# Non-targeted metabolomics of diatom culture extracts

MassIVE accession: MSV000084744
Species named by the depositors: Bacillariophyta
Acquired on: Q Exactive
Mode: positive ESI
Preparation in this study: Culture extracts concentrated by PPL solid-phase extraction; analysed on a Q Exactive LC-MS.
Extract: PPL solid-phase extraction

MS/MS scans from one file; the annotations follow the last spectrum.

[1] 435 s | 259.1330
[83.0498,13] [C5H7O+]
[95.0496,8] [C6H7O+]
[105.0703,10] [C8H9+]
[107.0859,9] [C8H11+]
[119.0858,15] [C9H11+]
[131.0856,9] [C10H11+]
[135.0806,9]
[143.0856,14] [C11H11+]
[145.1013,12]
[147.0805,30] [C10H11O+]
[149.0961,10]
[157.1012,16] [C12H13+]
[159.0805,8] [C11H11O+]
[161.0962,9] [C11H13O+]
[171.1167,14] [C13H15+]
[175.0754,50] [C11H11O2+]
[177.0910,9] [C11H13O2+]
[185.0959,8] [C13H13O+]
[185.1325,19] [C14H17+]
[187.1481,11] [C14H19+]
[199.1118,16] [C14H15O+]
[202.9702,11]
[203.0703,11] [C12H11O3+]
[213.1275,21] [C15H17O+]
[217.1221,13] [C14H17O2+]
[231.1372,15]
[241.1214,16]
[259.1331,100] [C16H19O3+ (precursor)]
[2] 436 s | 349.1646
[83.0497,25] [C5H7O+]
[93.0703,18] [C7H9+]
[95.0495,20] [C6H7O+]
[95.0859,19] [C7H11+]
[97.0652,28] [C6H9O+]
[107.0858,23] [C8H11+]
[109.0650,18] [C7H9O+]
[109.1014,15] [C8H13+]
[121.0649,13] [C8H9O+]
[123.0806,21]
[135.0804,42]
[137.0961,67] [C9H13O+]
[139.0753,14] [C8H11O2+]
[141.0909,23] [C8H13O2+]
[149.0597,18] [C9H9O2+]
[151.0753,17] [C9H11O2+]
[153.0909,15] [C9H13O2+]
[161.0960,19] [C11H13O+]
[163.0752,100] [C10H11O2+]
[165.0545,25] [C9H9O3+]
[175.1117,15] [C12H15O+]
[177.0545,45] [C10H9O3+]
[201.1273,19] [C14H17O+]
[203.1064,18] [C13H15O2+]
[221.1170,97] [C13H17O3+]
[287.1638,29] [C18H23O3+]
[331.1899,19]
[349.1626,14] [C19H25O6+ (precursor)]
[3] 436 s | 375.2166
[83.0497,100] [C5H7O+]
[93.0704,28] [C7H9+]
[95.0496,36] [C6H7O+]
[105.0703,25] [C8H9+]
[107.0859,36] [C8H11+]
[109.0652,33] [C7H9O+]
[109.1015,25] [C8H13+]
[115.0757,55] [C6H11O2+]
[119.0858,26] [C9H11+]
[121.0651,40] [C8H9O+]
[121.1014,24]
[131.0857,27] [C10H11+]
[135.0806,39]
[149.0962,35]
[159.0805,36] [C11H11O+]
[161.0961,37] [C11H13O+]
[163.0753,34] [C10H11O2+]
[163.1117,81] [C11H15O+]
[165.0910,32] [C10H13O2+]
[173.0962,29] [C12H13O+]
[177.0910,34] [C11H13O2+]
[191.1067,38] [C12H15O2+]
[201.1275,28] [C14H17O+]
[261.1484,62] [C16H21O3+]
[275.1639,47] [C17H23O3+]
[276.1718,25] [C17H24O3+•]
[357.2064,28] [C22H29O4+]
[375.2173,54] [C22H31O5+ (precursor)]
[4] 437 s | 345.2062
[81.0705,21] [C6H9+]
[83.0497,42] [C5H7O+]
[93.0704,30] [C7H9+]
[95.0496,51] [C6H7O+]
[105.0703,21] [C8H9+]
[107.0495,27] [C7H7O+]
[107.0859,36] [C8H11+]
[109.0651,20] [C7H9O+]
[119.0858,27] [C9H11+]
[121.1014,56]
[123.0443,36] [C7H7O2+]
[125.0963,30] [C8H13O+]
[135.0805,25]
[145.1012,24]
[149.0962,35]
[157.1012,21] [C12H13+]
[159.0805,34] [C11H11O+]
[161.0961,26] [C11H13O+]
[167.1067,100] [C10H15O2+]
[173.0962,30] [C12H13O+]
[177.0910,20] [C11H13O2+]
[201.1274,20] [C14H17O+]
[233.1535,27] [C15H21O2+]
[243.1380,34] [C16H19O2+]
[247.1324,21] [C15H19O3+]
[327.1588,29]
[327.1955,31] [C21H27O3+]
[345.2062,62] [C21H29O4+ (precursor)]
[5] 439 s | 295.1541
[83.0497,7] [C5H7O+]
[95.0495,58] [C6H7O+]
[97.0652,12] [C6H9O+]
[99.0444,8] [C5H7O2+]
[107.0858,9] [C8H11+]
[109.0650,7] [C7H9O+]
[115.0755,19] [C6H11O2+]
[121.1013,5]
[123.0805,8]
[125.0962,6] [C8H13O+]
[135.0804,5]
[149.0961,9]
[153.0909,23] [C9H13O2+]
[163.1116,6] [C11H15O+]
[165.0909,7] [C10H13O2+]
[173.0960,9] [C12H13O+]
[179.0701,23] [C10H11O3+]
[189.1273,7] [C13H17O+]
[191.1065,53] [C12H15O2+]
[195.1014,14] [C11H15O3+]
[197.0807,28] [C10H13O4+]
[217.1222,6] [C14H17O2+]
[231.1378,11] [C15H19O2+]
[235.1321,5]
[249.1483,100] [C15H21O3+]
[259.1325,6] [C16H19O3+]
[277.1432,28] [C16H21O4+]
[295.1538,9] [C16H23O5+ (precursor)]
[6] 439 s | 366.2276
[81.0704,40] [C6H9+]
[97.0652,18] [C6H9O+]
[107.0495,23] [C7H7O+]
[107.0858,44] [C8H11+]
[109.0651,19] [C7H9O+]
[112.1123,65]
[121.0650,43] [C8H9O+]
[121.1013,34]
[125.0962,46] [C8H13O+]
[135.0804,30]
[147.0804,18] [C10H11O+]
[149.0597,25] [C9H9O2+]
[163.0753,59] [C10H11O2+]
[181.0858,89] [C10H13O3+]
[189.0909,32] [C12H13O2+]
[195.1014,39] [C11H15O3+]
[207.1014,17] [C12H15O3+]
[221.1171,44] [C13H17O3+]
[233.1171,16] [C14H17O3+]
[239.1272,27] [C13H19O4+]
[247.1326,29] [C15H19O3+]
[251.1273,24] [C14H19O4+]
[255.1377,22] [C17H19O2+]
[273.1483,30] [C17H21O3+]
[291.1588,36] [C17H23O4+]
[313.1793,42] [C20H25O3+]
[331.1899,100] [C20H27O4+]
[349.2007,47] [C20H29O5+]
[7] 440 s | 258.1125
[94.0656,1] [C6H8N+]
[120.0810,1] [C8H10N+]
[122.0602,7] [C7H8NO+]
[136.0757,2] [C8H10NO+]
[138.0914,4] [C8H12NO+]
[150.0913,2] [C9H12NO+]
[160.0757,1] [C10H10NO+]
[162.0909,1] [C10H12NO+]
[164.0705,17] [C9H10NO2+]
[174.0550,1] [C10H8NO2+]
[174.0911,2] [C11H12NO+]
[174.1274,2] [C12H16N+]
[184.1120,1] [C13H14N+]
[185.0963,1] [C13H13O+]
[187.1006,2]
[188.1066,2] [C12H14NO+]
[190.0862,3] [C11H12NO2+]
[202.0865,4] [C12H12NO2+]
[202.1226,12] [C13H16NO+]
[212.1070,3] [C14H14NO+]
[213.1105,2]
[215.0962,2]
[229.0925,3]
[230.1178,20] [C14H16NO2+]
[230.1373,4]
[243.0878,1]
[243.1084,5]
[258.1116,100] [C15H16NO3+ (precursor)]
[8] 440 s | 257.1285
[122.0602,2]
[169.0873,3]
[183.1015,2]
[184.0760,2]
[184.1119,9] [C13H14N+]
[186.1022,21]
[187.0866,2]
[197.0830,7] [C13H11NO+•]
[200.0940,12] [C12H12N2O+•]
[201.1029,4] [C12H13N2O+]
[201.1387,9] [C13H17N2+]
[211.0866,3] [C13H11N2O+]
[212.1068,21] [C14H14NO+]
[212.2006,8]
[213.0658,6] [C12H9N2O2+]
[213.1006,3]
[214.0970,10]
[214.1140,2]
[224.0944,3]
[227.0813,6] [C13H11N2O2+]
[228.0887,43] [C13H12N2O2+•]
[229.0976,38] [C13H13N2O2+]
[229.1331,63] [C14H17N2O+]
[239.1185,6] [C15H15N2O+]
[240.1017,7] [C15H14NO2+]
[241.0968,9] [C14H13N2O2+]
[242.1046,60] [C14H14N2O2+•]
[257.1283,100] [C15H17N2O2+ (precursor)]
[9] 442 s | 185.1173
[79.0547,2]
[81.0704,12] [C6H9+]
[83.0496,42] [C5H7O+]
[85.0652,3]
[93.0703,5] [C7H9+]
[95.0495,4] [C6H7O+]
[95.0859,5] [C7H11+]
[97.0651,3]
[97.1015,8] [C7H13+]
[101.0600,24] [C5H9O2+]
[107.0858,40] [C8H11+]
[109.0650,5] [C7H9O+]
[109.1014,3]
[111.0806,2]
[113.0599,88] [C6H9O2+]
[115.0391,3]
[121.1013,23]
[123.0806,8]
[123.1169,13] [C9H15+]
[125.0599,2]
[125.0961,37] [C8H13O+]
[129.0546,21] [C6H9O3+]
[139.0754,2]
[139.1116,24] [C9H15O+]
[149.0960,11]
[157.1011,3]
[167.1065,100] [C10H15O2+]
[185.1171,89] [C10H17O3+ (precursor)]
[10] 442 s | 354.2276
[83.0497,15] [C5H7O+]
[83.0861,24] [C6H11+]
[95.0860,35] [C7H11+]
[99.0445,94] [C5H7O2+]
[107.0859,100] [C8H11+]
[109.0651,20] [C7H9O+]
[119.0857,18] [C9H11+]
[121.1014,31]
[123.0806,27]
[125.0962,78] [C8H13O+]
[137.0961,26] [C9H13O+]
[149.0961,28]
[151.0754,18] [C9H11O2+]
[153.0910,21] [C9H13O2+]
[167.1066,16] [C10H15O2+]
[169.0858,26] [C9H13O3+]
[185.1324,15] [C14H17+]
[187.1117,29] [C13H15O+]
[195.1015,26] [C11H15O3+]
[197.0808,41] [C10H13O4+]
[215.1430,25]
[243.1378,28] [C16H19O2+]
[259.1692,16] [C17H23O2+]
[261.1484,38] [C16H21O3+]
[279.1588,21] [C16H23O4+]
[301.1793,20] [C19H25O3+]
[319.1896,29]
[337.2005,21] [C19H29O5+]
[11] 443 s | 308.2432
[81.0705,15] [C6H9+]
[87.0446,3]
[97.0653,7] [C6H9O+]
[99.0809,41] [C6H11O+]
[101.0965,10] [C6H13O+]
[115.0756,36] [C6H11O2+]
[117.0912,17] [C6H13O2+]
[157.1223,100] [C9H17O2+]
[175.1329,7] [C9H19O3+]
[215.1641,5] [C12H23O3+]
[291.2165,45] [C15H31O5+]
[12] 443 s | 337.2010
[81.0704,11] [C6H9+]
[83.0497,14] [C5H7O+]
[83.0861,17] [C6H11+]
[93.0704,11] [C7H9+]
[95.0496,13] [C6H7O+]
[95.0860,16] [C7H11+]
[99.0445,100] [C5H7O2+]
[107.0859,68] [C8H11+]
[109.0651,23] [C7H9O+]
[109.1015,12] [C8H13+]
[119.0858,12] [C9H11+]
[121.1014,29]
[123.0806,21]
[125.0962,51] [C8H13O+]
[137.0961,14] [C9H13O+]
[149.0961,21]
[151.0753,16] [C9H11O2+]
[153.0910,14] [C9H13O2+]
[163.1117,13] [C11H15O+]
[169.0861,27] [C9H13O3+]
[195.1015,14] [C11H15O3+]
[197.0808,36] [C10H13O4+]
[235.1326,25] [C14H19O3+]
[243.1378,11] [C16H19O2+]
[261.1483,19] [C16H21O3+]
[301.1795,17] [C19H25O3+]
[319.1898,23] [C19H27O4+]
[337.2002,40] [C19H29O5+ (precursor)]

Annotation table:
1 (259.1330): Composition C16H19O3+; not identified further.
2 (349.1646): Composition C19H25O6+; not identified further.
3 (375.2166): Composition C22H31O5+; not identified further.
4 (345.2062): Composition C21H29O4+; not identified further.
5 (295.1541): Ion C16H23O5+, likely [M+H]+ of C16H22O5; structure open.
Chance of each structure for C16H22O5 [M+H]+: CC1CCC2C3(CC3)C(=O)OC3OC4(C)CCC1C32OO4 0.10 | C=C1C(=O)OC2OC3(C)CCC4C(C)CCC1(C)C24OO3 0.04 | CC1=C(C=O)OC2OC3(C)CCC4C(C)CCC1C24OO3 0.04 | not listed 0.82
6 (366.2276): Composition C20H32NO5+; not identified further.
7 (258.1125): Composition C15H16NO3+; not identified further.
8 (257.1285): Composition C15H17N2O2+; not identified further.
9 (185.1173): Ion C10H17O3+, likely [M+H]+ of C10H16O3; structure open.
10 (354.2276): Composition C19H32NO5+; not identified further.
11 (308.2432): Ion C15H34NO5+, likely [M+NH4]+ of C15H30O5; structure open.
12 (337.2010): Composition C19H29O5+; not identified further.
